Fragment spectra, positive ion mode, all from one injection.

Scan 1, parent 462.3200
{"mzs": [69.0703, 76.0395, 81.0702, 95.0855, 109.1013, 119.0853, 121.1013, 131.0855, 135.0803, 135.1173, 147.1157, 151.0754, 175.1113, 191.1064, 244.9377, 299.2601, 403.2439, 447.3453], "intensities": [4, 21, 5, 7, 5, 13, 4, 3, 4, 4, 4, 100, 4, 20, 4, 4, 5, 3], "ion": ["", "C2H6NO2+", "C6H9+", "C7H11+", "C8H13+", "C9H11+", "", "", "C9H11O+", "", "", "C9H11O2+", "C12H15O+", "C12H15O2+", "", "", "", ""]}
Best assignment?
Likely formula C27H43NO5 ([M+H]+, ion C27H44NO5+). Retention time: 5.7 min.
Possible structures for C27H43NO5 [M+H]+ (probability): 0.20 Cc1c(O)cc2c(c1C)OC(C)(CCCC(C)CCCC(C)CCC(=O)NCC(=O)O)CC2 (in silico) | 0.80 not listed

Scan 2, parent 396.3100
{"mzs": [60.0812, 69.0702, 81.0699, 85.0285, 86.0320, 95.0855, 97.1012, 109.1013, 119.0855, 135.1168, 161.1323, 193.1948, 235.2059, 333.1721, 337.2365, 351.1832, 360.2514, 396.3115], "intensities": [14, 3, 10, 100, 3, 10, 3, 8, 3, 4, 3, 9, 3, 4, 4, 4, 7, 59], "ion": ["C3H10N+", "", "C6H9+", "C4H5O2+", "", "C7H11+", "", "C8H13+", "", "", "", "C14H25+", "", "", "C20H33O4+ loss of C3H9N", "", "", "C23H42NO4+ (precursor)"]}
Best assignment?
Level 3: CAR 16:2 | C23H41NO4 | [M+H]+. Retention time: 5.7 min.

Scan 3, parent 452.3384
{"mzs": [60.0448, 67.0546, 81.0701, 93.0698, 95.0856, 107.0493, 107.0856, 121.1012, 123.0438, 133.1011, 135.1167, 161.1326, 215.1799, 339.2679, 357.2788, 358.2829, 372.2518, 373.2566], "intensities": [12, 11, 18, 11, 14, 11, 14, 7, 26, 13, 14, 12, 14, 11, 100, 14, 43, 11], "ion": ["", "C5H7+", "C6H9+", "C7H9+", "C7H11+", "C7H7O+", "C8H11+", "C9H13+", "C7H7O2+", "C10H13+", "C10H15+", "C12H17+", "C16H23+", "C24H35O+", "C24H37O2+ loss of C2H9NO3", "", "C23H34NO3+ loss of C3H12O2", ""]}
Annotation?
Ion formula C26H46NO5+; adduct and structure open. Retention time: 5.7 min.

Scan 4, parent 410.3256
{"mzs": [81.0700, 84.0809, 95.0855, 109.1013, 121.1011, 129.1023, 135.1167, 147.1165, 149.1327, 161.1323, 175.1482, 215.1796, 221.1536, 243.2109, 247.1690, 339.2686, 357.2789, 358.2822], "intensities": [8, 11, 8, 6, 6, 9, 10, 8, 7, 8, 8, 10, 6, 6, 7, 13, 100, 14], "ion": ["C6H9+", "", "C7H11+", "C8H13+", "C9H13+", "", "C10H15+", "C11H15+", "C11H17+", "C12H17+", "C13H19+", "C16H23+", "C14H21O2+", "", "", "C24H35O+ loss of H9NO3", "C24H37O2+ loss of 2 H2O + NH3", ""]}
Identity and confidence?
Ion formula C24H44NO4+; adduct and structure open. Retention time: 5.7 min.

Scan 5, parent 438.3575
{"mzs": [81.0698, 95.0856, 107.0856, 109.1014, 113.0963, 133.1015, 145.1012, 147.1171, 149.1330, 161.1327, 201.1646, 215.1796, 349.2898, 367.3000, 368.3030, 385.3107, 401.3424, 402.3457], "intensities": [17, 22, 10, 15, 15, 16, 15, 12, 10, 13, 11, 10, 17, 100, 13, 43, 23, 10], "ion": ["C6H9+", "C7H11+", "C8H11+", "C8H13+", "", "C10H13+", "C11H13+", "C11H15+", "", "C12H17+", "C15H21+", "C16H23+", "C26H37+ loss of H11NO4", "C26H39O+ loss of H9NO3", "", "C26H41O2+ loss of 2 H2O + NH3", "", ""]}
Best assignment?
Level 3: related to the [M+NH4]+ ion of trihydroxycholestanoic acid, CC(CCCC(C)C1CCC2C3C(O)CC4CC(O)CCC4(C)C3CC(O)C12C)C(=O)O, with -CH2O (-30.0106 Da). Formula C26H44O4, [M+NH4]+. Treat the relationship as a lead only. Retention time: 5.7 min.

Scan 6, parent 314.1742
{"mzs": [69.0702, 84.0809, 86.0965, 103.0542, 112.0757, 113.0790, 131.0492, 132.0525, 135.0440, 138.0914, 153.1149, 161.0598, 170.0682, 187.0754, 201.0912, 227.0702, 228.0739, 314.1744], "intensities": [13, 8, 38, 11, 56, 5, 100, 5, 12, 13, 4, 64, 5, 5, 13, 5, 12, 81], "ion": ["C5H9+", "C5H10N+", "C5H12N+", "C8H7+", "C6H10NO+", "", "C9H7O+", "", "C8H7O2+", "C8H12NO+", "", "C10H9O2+", "", "C12H11O2+", "C13H13O2+", "C14H11O3+ loss of C5H13N", "", "C19H24NO3+ (precursor)"]}
Best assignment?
Ion formula C19H24NO3+; adduct and structure open. Retention time: 5.7 min.

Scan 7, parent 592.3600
{"mzs": [81.0699, 89.0598, 95.0855, 103.1305, 126.0218, 140.0682, 141.0711, 148.0042, 151.0752, 355.2642, 401.3848, 530.0855, 572.6334, 592.3596], "intensities": [6, 13, 6, 6, 54, 48, 7, 6, 70, 6, 6, 7, 7, 100], "ion": ["C6H9+", "", "C7H11+", "", "", "C5H11NNaO2+", "", "", "C9H11O2+", "C24H35O2+", "", "", "", "C34H51NNaO6+ (precursor)"]}
Which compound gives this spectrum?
Likely formula C34H51NO6 ([M+Na]+, ion C34H51NNaO6+). This ion alone may not settle the call. Retention time: 5.7 min.

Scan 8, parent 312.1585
{"mzs": [69.0702, 84.0809, 86.0965, 112.0757, 131.0491, 141.0698, 161.0598, 164.1071, 169.0648, 170.0683, 187.0751, 197.0597, 199.0753, 227.0704, 228.0736, 312.1587], "intensities": [16, 6, 8, 52, 9, 23, 6, 5, 59, 4, 3, 21, 23, 100, 7, 20], "ion": ["C5H9+", "C5H10N+", "C5H12N+", "C6H10NO+", "C9H7O+", "C11H9+", "C10H9O2+", "C10H14NO+", "C12H9O+", "", "", "C13H9O2+", "C13H11O2+", "C14H11O3+ loss of C5H11N", "", "C19H22NO3+ (precursor)"]}
What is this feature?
Ion formula C19H22NO3+; adduct and structure open. Retention time: 5.8 min.

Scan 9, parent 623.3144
{"mzs": [69.0702, 84.0809, 86.0965, 89.0597, 112.0757, 131.0495, 141.0699, 161.0595, 164.1072, 169.0648, 197.0597, 199.0755, 227.0705, 228.0734, 312.1588, 313.1622, 546.2299, 582.2534], "intensities": [11, 5, 6, 2, 63, 4, 8, 4, 7, 27, 12, 13, 100, 8, 78, 8, 3, 3], "ion": ["C5H9+", "C5H10N+", "C5H12N+", "", "C6H10NO+", "", "C11H9+", "C10H9O2+", "C10H14NO+", "C12H9O+", "C13H9O2+", "C13H11O2+", "C14H11O3+", "", "C19H22NO3+", "", "", ""]}
What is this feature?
Ion formula C38H43N2O6+; adduct and structure open. Retention time: 5.8 min.

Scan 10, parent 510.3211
{"mzs": [81.0700, 95.0855, 107.0855, 121.1012, 133.1012, 135.1168, 147.1168, 149.1326, 159.1169, 161.1325, 175.1482, 177.1275, 201.1637, 215.1796, 236.0918, 321.2574, 339.2686, 492.3108], "intensities": [32, 31, 37, 37, 33, 37, 36, 38, 29, 45, 51, 36, 76, 47, 71, 42, 77, 100], "ion": ["C6H9+", "C7H11+", "C8H11+", "C9H13+", "C10H13+", "C10H15+", "C11H15+", "C11H17+", "C12H15+", "C12H17+", "C13H19+", "C12H17O+", "C15H21+", "C16H23+", "C12H14NO4+", "C24H33+", "C24H35O+", "C31H42NO4+ loss of H2O"]}
Best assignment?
Best ion formula, uncertain: C31H44NO5+. Retention time: 5.8 min.

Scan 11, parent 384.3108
{"mzs": [60.0813, 62.0604, 69.0701, 81.0701, 83.0855, 84.0809, 85.0286, 93.0701, 95.0854, 123.1166, 129.1026, 144.1021, 223.2059, 325.2384, 384.3108], "intensities": [13, 2, 5, 4, 4, 5, 100, 2, 5, 2, 2, 3, 2, 4, 48], "ion": ["C3H10N+", "", "C5H9+", "C6H9+", "C6H11+", "C5H10N+", "C4H5O2+", "", "C7H11+", "", "", "", "", "C19H33O4+ loss of C3H9N", "C22H42NO4+ (precursor)"]}
Which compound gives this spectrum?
Level 3: CAR 15:1 | C22H41NO4 | [M+H]+. The chain is known only by its carbons and double bonds. Retention time: 5.9 min.

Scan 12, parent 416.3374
{"mzs": [60.0813, 81.0700, 85.0285, 95.0858, 97.1011, 101.0711, 107.0858, 109.1015, 118.0862, 121.1009, 137.0601, 145.0500, 161.1324, 171.2080, 191.1082, 220.9350, 276.0544, 416.3379], "intensities": [14, 5, 100, 5, 5, 4, 5, 7, 5, 4, 7, 6, 4, 4, 6, 5, 4, 67], "ion": ["C3H10N+", "C6H9+", "C4H5O2+", "C7H11+", "C7H13+", "", "C8H11+", "C8H13+", "C5H12NO2+", "C9H13+", "C8H9O2+", "C6H9O4+", "C12H17+", "", "", "", "", "C23H46NO5+ (precursor)"]}
Identity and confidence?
Level 3: CAR 16:0;O | C23H45NO5 | [M+H]+. Retention time: 5.9 min.

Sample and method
Organism or sample type: Homo sapiens
MS platform: Q Exactive
Study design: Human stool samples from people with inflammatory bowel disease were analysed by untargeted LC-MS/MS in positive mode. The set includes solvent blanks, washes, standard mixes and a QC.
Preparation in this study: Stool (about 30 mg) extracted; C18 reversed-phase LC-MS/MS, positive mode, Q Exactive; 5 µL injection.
Material: feces
Clinical group: inflammatory bowel disease
Method: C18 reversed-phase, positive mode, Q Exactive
Dataset: SEED - Hyperbaric
